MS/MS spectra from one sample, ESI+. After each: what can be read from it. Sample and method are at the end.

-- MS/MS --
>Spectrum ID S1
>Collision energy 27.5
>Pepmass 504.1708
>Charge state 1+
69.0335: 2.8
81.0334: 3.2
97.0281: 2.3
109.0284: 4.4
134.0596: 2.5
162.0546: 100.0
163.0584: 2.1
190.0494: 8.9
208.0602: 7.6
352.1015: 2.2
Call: Composition C21H30NO13+; not identified further. Estimated probability 0.97.
Peak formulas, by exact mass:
  208.0602: C10H10NO4+
  190.0494: C10H8NO3+
  162.0546: C9H8NO2+
  109.0284: C6H5O2+

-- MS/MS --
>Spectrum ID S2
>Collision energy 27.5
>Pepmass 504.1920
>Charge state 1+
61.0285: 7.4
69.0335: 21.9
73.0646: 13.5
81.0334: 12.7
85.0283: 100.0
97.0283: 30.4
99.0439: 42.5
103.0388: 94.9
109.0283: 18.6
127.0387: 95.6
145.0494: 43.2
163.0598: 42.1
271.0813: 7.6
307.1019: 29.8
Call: Ion C18H34NO15+, likely [M+NH4]+ of C18H30O15; structure open. Estimated probability 0.94.
Peak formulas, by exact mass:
  307.1019: C12H19O9+
  271.0813: C12H15O7+
  163.0598: C6H11O5+
  145.0494: C6H9O4+
  127.0387: C6H7O3+
  109.0283: C6H5O2+
  103.0388: C4H7O3+
  99.0439: C5H7O2+
  97.0283: C5H5O2+
  85.0283: C4H5O2+
  81.0334: C5H5O+
  73.0646: C4H9O+
  69.0335: C4H5O+
  61.0285: C2H5O2+

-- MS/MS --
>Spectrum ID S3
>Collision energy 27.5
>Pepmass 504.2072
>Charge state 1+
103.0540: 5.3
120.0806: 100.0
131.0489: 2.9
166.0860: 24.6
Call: Best ion formula, uncertain: C22H34NO12+. Estimated probability 0.77.
Peak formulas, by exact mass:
  166.0860: C9H12NO2+
  120.0806: C8H10N+
  103.0540: C8H7+

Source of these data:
Study organism: Zea mays
Acquired on: Q Exactive
Data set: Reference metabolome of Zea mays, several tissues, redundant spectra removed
